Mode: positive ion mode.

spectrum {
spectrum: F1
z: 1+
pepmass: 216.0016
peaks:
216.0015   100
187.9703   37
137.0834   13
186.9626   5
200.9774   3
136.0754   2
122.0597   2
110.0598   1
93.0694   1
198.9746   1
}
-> Ion C8H11BrNO+, likely [M+H]+ of C8H10BrNO; structure open. Retention 11.1 min.
Peak assignments: m/z 216.0015 precursor | m/z 187.9703 C6H7BrNO+ loss of C2H4 | m/z 186.9626 C6H6BrNO+• | m/z 137.0834 C8H11NO+• | m/z 136.0754 C8H10NO+ loss of HBr | m/z 122.0597 C7H8NO+ loss of CH3Br
Chance of each structure for C8H10BrNO [M+H]+: CCNc1cc(Br)ccc1O (in silico) 0.19 | none of these 0.81

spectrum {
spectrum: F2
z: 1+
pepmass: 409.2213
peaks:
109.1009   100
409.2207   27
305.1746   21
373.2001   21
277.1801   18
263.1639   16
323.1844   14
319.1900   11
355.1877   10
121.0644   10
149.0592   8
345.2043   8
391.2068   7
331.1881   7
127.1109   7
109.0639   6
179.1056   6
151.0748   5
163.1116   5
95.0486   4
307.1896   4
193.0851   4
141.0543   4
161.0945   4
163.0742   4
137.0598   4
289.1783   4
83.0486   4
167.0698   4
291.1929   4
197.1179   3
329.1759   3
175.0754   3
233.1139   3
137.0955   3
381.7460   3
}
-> Composition C22H33O7+; not identified further. Retention 8.8 min.
Peak assignments: m/z 409.2207 precursor | m/z 373.2001 C22H29O5+ loss of 2 H2O | m/z 345.2043 C21H29O4+ loss of CH2O2 + H2O | m/z 323.1844 C18H27O5+ loss of C4H6O2 | m/z 319.1900 C19H27O4+ loss of C3H6O3 | m/z 307.1896 C18H27O4+ loss of C4H6O3 | m/z 305.1746 C18H25O4+ loss of C4H8O3 | m/z 277.1801 C17H25O3+ loss of C5H8O4 | m/z 263.1639 C16H23O3+ loss of C6H10O4 | m/z 193.0851 C11H13O3+ | m/z 179.1056 C11H15O2+ | m/z 163.1116 C11H15O+ | m/z 151.0748 C9H11O2+ | m/z 149.0592 C9H9O2+ | m/z 141.0543 C7H9O3+ | m/z 127.1109 C8H15O+ | m/z 121.0644 C8H9O+ | m/z 109.1009 C8H13+ | m/z 109.0639 C7H9O+ | m/z 95.0486 C6H7O+

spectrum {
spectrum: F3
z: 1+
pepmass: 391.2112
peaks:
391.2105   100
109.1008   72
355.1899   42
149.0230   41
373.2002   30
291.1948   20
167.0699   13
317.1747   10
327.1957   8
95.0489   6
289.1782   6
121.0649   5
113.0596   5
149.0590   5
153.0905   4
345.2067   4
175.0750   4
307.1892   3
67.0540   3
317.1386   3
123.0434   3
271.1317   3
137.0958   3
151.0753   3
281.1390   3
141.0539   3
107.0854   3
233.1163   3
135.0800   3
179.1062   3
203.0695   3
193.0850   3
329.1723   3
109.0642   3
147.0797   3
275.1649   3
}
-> Composition C22H31O6+; not identified further. Retention 10.4 min.
Peak assignments: m/z 391.2105 precursor | m/z 373.2002 C22H29O5+ loss of H2O | m/z 355.1899 C22H27O4+ loss of 2 H2O | m/z 327.1957 C21H27O3+ loss of CH2O2 + H2O | m/z 317.1747 C19H25O4+ loss of C3H6O2 | m/z 317.1386 C18H21O5+ loss of C4H10O | m/z 307.1892 C18H27O4+ loss of C4H4O2 | m/z 291.1948 C18H27O3+ loss of C4H4O3 | m/z 271.1317 C17H19O3+ loss of C5H12O3 | m/z 175.0750 C11H11O2+ | m/z 167.0699 C9H11O3+ | m/z 153.0905 C9H13O2+ | m/z 151.0753 C9H11O2+ | m/z 149.0590 C9H9O2+ | m/z 149.0230 C8H5O3+ | m/z 137.0958 C9H13O+ | m/z 123.0434 C7H7O2+ | m/z 121.0649 C8H9O+ | m/z 113.0596 C6H9O2+ | m/z 109.1008 C8H13+ | m/z 95.0489 C6H7O+ | m/z 67.0540 C5H7+

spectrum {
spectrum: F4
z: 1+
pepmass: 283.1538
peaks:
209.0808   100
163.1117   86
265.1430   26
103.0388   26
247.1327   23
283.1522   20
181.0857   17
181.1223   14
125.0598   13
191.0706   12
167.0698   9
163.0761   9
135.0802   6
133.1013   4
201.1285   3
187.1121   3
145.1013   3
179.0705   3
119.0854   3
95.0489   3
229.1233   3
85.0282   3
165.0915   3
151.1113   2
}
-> Ion C15H23O5+, likely [M+H]+ of C15H22O5; structure open. Retention 7.4 min.
Peak assignments: m/z 283.1522 precursor | m/z 265.1430 C15H21O4+ loss of H2O | m/z 247.1327 C15H19O3+ loss of 2 H2O | m/z 209.0808 C11H13O4+ loss of C4H10O | m/z 181.1223 C11H17O2+ loss of C4H6O3 | m/z 181.0857 C10H13O3+ loss of C5H10O2 | m/z 167.0698 C9H11O3+ loss of C6H12O2 | m/z 163.1117 C11H15O+ loss of C4H8O4 | m/z 135.0802 C9H11O+ loss of C6H12O4 | m/z 125.0598 C7H9O2+ loss of C8H14O3 | m/z 103.0388 C4H7O3+ loss of C11H16O2
Chance of each structure for C15H22O5 [M+H]+: artemisinin, CC1CCC2C(C)C(=O)OC3OC4(C)CCC1C32OO4 0.25 | CC1CCC2C(C)C(=O)OC23C2OOC(C)(CCC13)O2 0.09 | CC1CCC23OOC(C)(O2)C2OC3(C1)C(C)C(=O)C2C 0.06 | Pleurospiroketal E, CC1=C2CCC(C)(O)C(O)C2OC12OC(C)(C)CC2=O 0.06 | none of these 0.54

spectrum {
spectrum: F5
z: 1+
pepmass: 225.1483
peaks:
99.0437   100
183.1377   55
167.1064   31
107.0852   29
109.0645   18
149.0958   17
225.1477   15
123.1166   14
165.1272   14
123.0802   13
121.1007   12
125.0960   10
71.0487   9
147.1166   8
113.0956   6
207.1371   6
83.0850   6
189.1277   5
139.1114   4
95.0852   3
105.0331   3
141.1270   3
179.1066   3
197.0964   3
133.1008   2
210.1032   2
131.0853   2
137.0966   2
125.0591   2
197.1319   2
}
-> Composition C13H21O3+; not identified further. Retention 7.5 min.
Peak assignments: m/z 225.1477 precursor | m/z 207.1371 C13H19O2+ loss of H2O | m/z 189.1277 C13H17O+ loss of 2 H2O | m/z 183.1377 C11H19O2+ loss of C2H2O | m/z 167.1064 C10H15O2+ loss of C3H6O | m/z 165.1272 C11H17O+ loss of C2H4O2 | m/z 149.0958 C10H13O+ loss of C3H8O2 | m/z 147.1166 C11H15+ loss of C2H6O3 | m/z 139.1114 C9H15O+ loss of C4H6O2 | m/z 125.0960 C8H13O+ loss of C5H8O2 | m/z 123.1166 C9H15+ loss of C4H6O3 | m/z 123.0802 C8H11O+ loss of C5H10O2 | m/z 121.1007 C9H13+ loss of C4H8O3 | m/z 113.0956 C7H13O+ loss of C6H8O2 | m/z 109.0645 C7H9O+ loss of C6H12O2 | m/z 107.0852 C8H11+ loss of C5H10O3 | m/z 99.0437 C5H7O2+ loss of C8H14O | m/z 83.0850 C6H11+ loss of C7H10O3 | m/z 71.0487 C4H7O+ loss of C9H14O2

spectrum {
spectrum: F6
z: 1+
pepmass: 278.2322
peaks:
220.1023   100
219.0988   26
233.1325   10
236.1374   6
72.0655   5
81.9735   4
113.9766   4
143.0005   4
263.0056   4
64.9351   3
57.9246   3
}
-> Unassigned. Retention 9.5 min.

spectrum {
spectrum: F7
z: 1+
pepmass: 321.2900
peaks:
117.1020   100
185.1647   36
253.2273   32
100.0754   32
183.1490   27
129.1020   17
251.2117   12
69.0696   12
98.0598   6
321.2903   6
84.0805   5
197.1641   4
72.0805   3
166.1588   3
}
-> Tentative composition C20H37N2O+. Retention 8.4 min.
Peak assignments: m/z 321.2903 precursor | m/z 253.2273 C15H29N2O+ loss of C5H8 | m/z 251.2117 C15H27N2O+ loss of C5H10 | m/z 185.1647 C10H21N2O+ loss of C10H16 | m/z 183.1490 C10H19N2O+ loss of C10H18 | m/z 129.1020 C6H13N2O+ loss of C14H24 | m/z 117.1020 C5H13N2O+ | m/z 100.0754 C5H10NO+ | m/z 98.0598 C5H8NO+ | m/z 84.0805 C5H10N+ | m/z 69.0696 C5H9+

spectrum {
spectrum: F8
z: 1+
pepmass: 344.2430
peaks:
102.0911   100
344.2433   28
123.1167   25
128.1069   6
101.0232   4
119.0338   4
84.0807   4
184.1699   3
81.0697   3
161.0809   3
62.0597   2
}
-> Ion C18H34NO5+, likely [M+H]+ of C18H33NO5; structure open. Likely class: Fatty Acyls. Retention 5.8 min.
Peak assignments: m/z 344.2433 precursor | m/z 128.1069 C7H14NO+ | m/z 123.1167 C9H15+ | m/z 102.0911 C5H12NO+ | m/z 101.0232 C4H5O3+
Chance of each structure for C18H33NO5 [M+H]+: CCCOC(=O)CCC(=O)OC1CC(C)(C)N(CCO)C(C)(C)C1 (in silico) 0.07 | CC(C)OC(=O)CCC(=O)OC1CC(C)(C)N(CCO)C(C)(C)C1 (in silico) 0.04 | none of these 0.89

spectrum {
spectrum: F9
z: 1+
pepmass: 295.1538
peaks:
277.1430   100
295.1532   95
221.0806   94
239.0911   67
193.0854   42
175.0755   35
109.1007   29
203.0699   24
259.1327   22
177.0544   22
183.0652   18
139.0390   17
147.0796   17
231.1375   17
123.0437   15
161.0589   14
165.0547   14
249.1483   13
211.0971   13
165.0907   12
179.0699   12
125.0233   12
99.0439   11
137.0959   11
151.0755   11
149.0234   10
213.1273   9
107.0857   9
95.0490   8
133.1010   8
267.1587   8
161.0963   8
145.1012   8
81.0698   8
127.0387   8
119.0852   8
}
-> Ion C16H23O5+, likely [M+H]+ of C16H22O5; structure open. Retention 9.3 min.
Peak assignments: m/z 295.1532 precursor | m/z 277.1430 C16H21O4+ loss of H2O | m/z 267.1587 C15H23O4+ loss of CO | m/z 259.1327 C16H19O3+ loss of 2 H2O | m/z 249.1483 C15H21O3+ loss of CH2O2 | m/z 239.0911 C12H15O5+ loss of C4H8 | m/z 231.1375 C15H19O2+ loss of CH2O2 + H2O | m/z 221.0806 C12H13O4+ loss of C4H10O | m/z 213.1273 C15H17O+ loss of CH6O4 | m/z 193.0854 C11H13O3+ loss of C5H10O2 | m/z 183.0652 C9H11O4+ loss of C7H12O | m/z 179.0699 C10H11O3+ loss of C6H12O2 | m/z 177.0544 C10H9O3+ loss of C6H14O2 | m/z 175.0755 C11H11O2+ loss of C5H12O3 | m/z 165.0907 C10H13O2+ loss of C6H10O3 | m/z 165.0547 C9H9O3+ loss of C7H14O2 | m/z 161.0963 C11H13O+ loss of C5H10O4 | m/z 161.0589 C10H9O2+ loss of C6H14O3 | m/z 151.0755 C9H11O2+ loss of C7H12O3 | m/z 149.0234 C8H5O3+ loss of C8H18O2 | m/z 147.0796 C10H11O+ loss of C6H12O4 | m/z 145.1012 C11H13+ loss of C5H10O5 | m/z 139.0390 C7H7O3+ loss of C9H16O2 | m/z 137.0959 C9H13O+ loss of C7H10O4 | m/z 133.1010 C10H13+ loss of C6H10O5 | m/z 127.0387 C6H7O3+ loss of C10H16O2 | m/z 125.0233 C6H5O3+ loss of C10H18O2 | m/z 123.0437 C7H7O2+ loss of C9H16O3 | m/z 119.0852 C9H11+ loss of C7H12O5 | m/z 109.1007 C8H13+ loss of C8H10O5 | m/z 107.0857 C8H11+ loss of C8H12O5 | m/z 99.0439 C5H7O2+ loss of C11H16O3 | m/z 95.0490 C6H7O+ | m/z 81.0698 C6H9+

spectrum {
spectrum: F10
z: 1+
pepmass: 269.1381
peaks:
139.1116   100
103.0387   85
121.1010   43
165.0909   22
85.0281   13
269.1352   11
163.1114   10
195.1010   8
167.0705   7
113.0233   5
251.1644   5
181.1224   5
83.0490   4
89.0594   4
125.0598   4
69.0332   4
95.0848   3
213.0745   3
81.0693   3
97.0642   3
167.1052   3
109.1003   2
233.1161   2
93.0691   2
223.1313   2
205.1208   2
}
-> Tentative composition C14H21O5+. Retention 6.6 min.
Peak assignments: m/z 269.1352 precursor | m/z 195.1010 C11H15O3+ loss of C3H6O2 | m/z 181.1224 C11H17O2+ loss of C3H4O3 | m/z 167.0705 C9H11O3+ loss of C5H10O2 | m/z 165.0909 C10H13O2+ loss of C4H8O3 | m/z 163.1114 C11H15O+ loss of C3H6O4 | m/z 139.1116 C9H15O+ loss of C5H6O4 | m/z 121.1010 C9H13+ loss of C5H8O5 | m/z 113.0233 C5H5O3+ loss of C9H16O2 | m/z 103.0387 C4H7O3+ loss of C10H14O2 | m/z 85.0281 C4H5O2+ loss of C10H16O3 | m/z 83.0490 C5H7O+ loss of C9H14O4

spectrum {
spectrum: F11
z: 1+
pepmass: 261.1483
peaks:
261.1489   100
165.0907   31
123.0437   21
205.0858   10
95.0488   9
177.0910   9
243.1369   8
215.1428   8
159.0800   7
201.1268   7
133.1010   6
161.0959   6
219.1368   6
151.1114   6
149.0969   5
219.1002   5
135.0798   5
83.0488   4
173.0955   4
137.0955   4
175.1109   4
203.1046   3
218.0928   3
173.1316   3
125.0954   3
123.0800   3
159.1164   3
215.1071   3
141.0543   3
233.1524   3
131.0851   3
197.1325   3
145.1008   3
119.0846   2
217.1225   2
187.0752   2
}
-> Composition C16H21O3+; not identified further. Retention 10.3 min.
Peak assignments: m/z 261.1489 precursor | m/z 243.1369 C16H19O2+ loss of H2O | m/z 233.1524 C15H21O2+ loss of CO | m/z 219.1368 C14H19O2+ loss of C2H2O | m/z 219.1002 C13H15O3+ loss of C3H6 | m/z 218.0928 C13H14O3+• | m/z 217.1225 C14H17O2+ loss of C2H4O | m/z 215.1428 C15H19O+ loss of CH2O2 | m/z 215.1071 C14H15O2+ loss of C2H6O | m/z 205.0858 C12H13O3+ loss of C4H8 | m/z 201.1268 C14H17O+ loss of C2H4O2 | m/z 197.1325 C15H17+ loss of CH2O2 + H2O | m/z 187.0752 C12H11O2+ loss of C4H10O | m/z 177.0910 C11H13O2+ loss of C5H8O | m/z 175.1109 C12H15O+ loss of C4H6O2 | m/z 173.1316 C13H17+ loss of C3H4O3 | m/z 173.0955 C12H13O+ loss of C4H8O2 | m/z 165.0907 C10H13O2+ loss of C6H8O | m/z 161.0959 C11H13O+ loss of C5H8O2 | m/z 159.1164 C12H15+ loss of C4H6O3 | m/z 159.0800 C11H11O+ loss of C5H10O2 | m/z 151.1114 C10H15O+ loss of C6H6O2 | m/z 145.1008 C11H13+ loss of C5H8O3 | m/z 141.0543 C7H9O3+ loss of C9H12 | m/z 137.0955 C9H13O+ loss of C7H8O2 | m/z 135.0798 C9H11O+ loss of C7H10O2 | m/z 133.1010 C10H13+ loss of C6H8O3 | m/z 131.0851 C10H11+ loss of C6H10O3 | m/z 125.0954 C8H13O+ loss of C8H8O2 | m/z 123.0800 C8H11O+ loss of C8H10O2 | m/z 123.0437 C7H7O2+ loss of C9H14O | m/z 119.0846 C9H11+ loss of C7H10O3 | m/z 95.0488 C6H7O+ loss of C10H14O2 | m/z 83.0488 C5H7O+ loss of C11H14O2

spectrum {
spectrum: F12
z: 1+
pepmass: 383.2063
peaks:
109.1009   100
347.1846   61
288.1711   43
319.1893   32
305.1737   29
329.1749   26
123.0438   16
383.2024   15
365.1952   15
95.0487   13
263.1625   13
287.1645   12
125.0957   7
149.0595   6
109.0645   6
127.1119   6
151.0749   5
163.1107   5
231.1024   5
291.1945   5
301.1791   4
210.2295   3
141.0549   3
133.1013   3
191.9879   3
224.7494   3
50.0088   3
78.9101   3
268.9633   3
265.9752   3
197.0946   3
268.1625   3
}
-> Composition C20H31O7+; not identified further. Retention 7.7 min.
Peak assignments: m/z 383.2024 precursor | m/z 365.1952 C20H29O6+ loss of H2O | m/z 347.1846 C20H27O5+ loss of 2 H2O | m/z 329.1749 C20H25O4+ loss of 3 H2O | m/z 319.1893 C19H27O4+ loss of CH2O2 + H2O | m/z 305.1737 C18H25O4+ loss of C2H6O3 | m/z 291.1945 C18H27O3+ loss of C2H4O4 | m/z 288.1711 C18H24O3+• | m/z 287.1645 C18H23O3+ loss of C2H8O4 | m/z 163.1107 C11H15O+ | m/z 151.0749 C9H11O2+ | m/z 149.0595 C9H9O2+ | m/z 127.1119 C8H15O+ | m/z 125.0957 C8H13O+ | m/z 123.0438 C7H7O2+ | m/z 109.1009 C8H13+ | m/z 109.0645 C7H9O+ | m/z 95.0487 C6H7O+

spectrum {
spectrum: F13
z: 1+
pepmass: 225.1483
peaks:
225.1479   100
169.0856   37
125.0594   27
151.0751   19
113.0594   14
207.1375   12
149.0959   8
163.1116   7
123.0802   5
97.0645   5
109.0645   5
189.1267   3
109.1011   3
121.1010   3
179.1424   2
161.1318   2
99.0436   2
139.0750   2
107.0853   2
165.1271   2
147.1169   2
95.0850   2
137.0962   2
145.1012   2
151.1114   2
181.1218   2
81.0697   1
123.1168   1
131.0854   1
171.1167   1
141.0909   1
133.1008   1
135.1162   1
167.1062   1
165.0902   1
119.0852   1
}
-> Composition C13H21O3+; not identified further. Retention 8.7 min.
Peak assignments: m/z 225.1479 precursor | m/z 207.1375 C13H19O2+ loss of H2O | m/z 189.1267 C13H17O+ loss of 2 H2O | m/z 181.1218 C11H17O2+ loss of C2H4O | m/z 179.1424 C12H19O+ loss of CH2O2 | m/z 169.0856 C9H13O3+ loss of C4H8 | m/z 165.1271 C11H17O+ loss of C2H4O2 | m/z 163.1116 C11H15O+ loss of C2H6O2 | m/z 161.1318 C12H17+ loss of CH2O2 + H2O | m/z 151.1114 C10H15O+ loss of C3H6O2 | m/z 151.0751 C9H11O2+ loss of C4H10O | m/z 149.0959 C10H13O+ loss of C3H8O2 | m/z 147.1169 C11H15+ loss of C2H6O3 | m/z 145.1012 C11H13+ loss of C2H8O3 | m/z 139.0750 C8H11O2+ loss of C5H10O | m/z 137.0962 C9H13O+ loss of C4H8O2 | m/z 125.0594 C7H9O2+ loss of C6H12O | m/z 123.1168 C9H15+ loss of C4H6O3 | m/z 123.0802 C8H11O+ loss of C5H10O2 | m/z 121.1010 C9H13+ loss of C4H8O3 | m/z 113.0594 C6H9O2+ loss of C7H12O | m/z 109.1011 C8H13+ loss of C5H8O3 | m/z 109.0645 C7H9O+ loss of C6H12O2 | m/z 107.0853 C8H11+ loss of C5H10O3 | m/z 99.0436 C5H7O2+ loss of C8H14O | m/z 97.0645 C6H9O+ loss of C7H12O2 | m/z 95.0850 C7H11+ loss of C6H10O3 | m/z 81.0697 C6H9+ loss of C7H12O3

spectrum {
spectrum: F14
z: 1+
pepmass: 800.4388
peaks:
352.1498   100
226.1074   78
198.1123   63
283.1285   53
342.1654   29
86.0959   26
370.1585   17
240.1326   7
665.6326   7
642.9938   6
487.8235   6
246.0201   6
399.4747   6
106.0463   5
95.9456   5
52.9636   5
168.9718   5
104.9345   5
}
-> No annotation. Retention 10.9 min.

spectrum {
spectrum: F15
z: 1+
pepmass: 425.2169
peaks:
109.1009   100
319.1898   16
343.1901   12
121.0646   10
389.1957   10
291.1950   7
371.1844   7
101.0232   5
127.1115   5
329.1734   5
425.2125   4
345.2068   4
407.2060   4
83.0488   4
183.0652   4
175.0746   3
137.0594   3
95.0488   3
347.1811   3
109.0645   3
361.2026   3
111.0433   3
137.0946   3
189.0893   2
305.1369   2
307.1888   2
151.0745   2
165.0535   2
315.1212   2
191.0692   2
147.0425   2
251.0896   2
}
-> Composition C22H33O8+; not identified further. Retention 8.1 min.
Peak assignments: m/z 425.2125 precursor | m/z 407.2060 C22H31O7+ loss of H2O | m/z 389.1957 C22H29O6+ loss of 2 H2O | m/z 371.1844 C22H27O5+ loss of 3 H2O | m/z 343.1901 C21H27O4+ loss of CH6O4 | m/z 329.1734 C20H25O4+ loss of C2H8O4 | m/z 319.1898 C19H27O4+ loss of C3H6O4 | m/z 291.1950 C18H27O3+ loss of C4H6O5 | m/z 127.1115 C8H15O+ | m/z 121.0646 C8H9O+ | m/z 109.1009 C8H13+ | m/z 101.0232 C4H5O3+

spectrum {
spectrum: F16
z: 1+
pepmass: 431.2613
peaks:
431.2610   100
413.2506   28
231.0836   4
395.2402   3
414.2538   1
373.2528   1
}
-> Ion C20H40NaO8+, likely [M+Na]+ of C20H40O8; structure open. Likely class: Fatty Acyls. Retention 9.8 min.
Peak assignments: m/z 431.2610 precursor | m/z 413.2506 C20H38NaO7+ loss of H2O | m/z 231.0836 C8H16NaO6+

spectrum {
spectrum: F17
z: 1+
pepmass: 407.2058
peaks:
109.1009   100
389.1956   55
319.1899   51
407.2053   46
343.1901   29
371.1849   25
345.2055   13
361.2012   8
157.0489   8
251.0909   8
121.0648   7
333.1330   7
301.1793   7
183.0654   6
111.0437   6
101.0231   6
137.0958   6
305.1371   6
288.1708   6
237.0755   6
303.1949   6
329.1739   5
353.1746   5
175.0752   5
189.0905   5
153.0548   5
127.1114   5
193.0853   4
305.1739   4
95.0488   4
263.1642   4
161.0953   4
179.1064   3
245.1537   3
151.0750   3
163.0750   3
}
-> Ion C22H31O7+, likely [M+H]+ of C22H30O7; structure open. Retention 9.9 min.
Peak assignments: m/z 407.2053 precursor | m/z 389.1956 C22H29O6+ loss of H2O | m/z 371.1849 C22H27O5+ loss of 2 H2O | m/z 361.2012 C21H29O5+ loss of CH2O2 | m/z 353.1746 C22H25O4+ loss of 3 H2O | m/z 345.2055 C21H29O4+ loss of CH2O3 | m/z 343.1901 C21H27O4+ loss of CH2O2 + H2O | m/z 333.1330 C18H21O6+ loss of C4H10O | m/z 329.1739 C20H25O4+ loss of C2H6O3 | m/z 319.1899 C19H27O4+ loss of C3H4O3 | m/z 305.1371 C17H21O5+ loss of C5H10O2 | m/z 303.1949 C19H27O3+ loss of C3H4O4 | m/z 301.1793 C19H25O3+ loss of C3H6O4 | m/z 251.0909 C13H15O5+ loss of C9H16O2 | m/z 237.0755 C12H13O5+ loss of C10H18O2 | m/z 193.0853 C11H13O3+ | m/z 189.0905 C12H13O2+ | m/z 183.0654 C9H11O4+ | m/z 175.0752 C11H11O2+ | m/z 157.0489 C7H9O4+ | m/z 153.0548 C8H9O3+ | m/z 137.0958 C9H13O+ | m/z 127.1114 C8H15O+ | m/z 121.0648 C8H9O+ | m/z 111.0437 C6H7O2+ | m/z 109.1009 C8H13+ | m/z 101.0231 C4H5O3+

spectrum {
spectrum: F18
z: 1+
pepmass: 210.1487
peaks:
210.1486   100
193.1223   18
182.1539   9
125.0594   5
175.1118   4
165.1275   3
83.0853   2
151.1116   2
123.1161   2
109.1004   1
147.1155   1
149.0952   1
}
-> Composition C12H20NO2+; not identified further. Retention 8.9 min.
Peak assignments: m/z 210.1486 precursor | m/z 193.1223 C12H17O2+ loss of NH3 | m/z 182.1539 C11H20NO+ loss of CO | m/z 175.1118 C12H15O+ loss of H2O + NH3 | m/z 165.1275 C11H17O+ loss of CH3NO | m/z 151.1116 C10H15O+ loss of C2H5NO | m/z 125.0594 C7H9O2+ loss of C5H11N | m/z 123.1161 C9H15+ loss of C3H5NO2 | m/z 109.1004 C8H13+ loss of C4H7NO2 | m/z 83.0853 C6H11+ loss of C6H9NO2

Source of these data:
Acquired on: Q Exactive
This injection: run type: blank
Project: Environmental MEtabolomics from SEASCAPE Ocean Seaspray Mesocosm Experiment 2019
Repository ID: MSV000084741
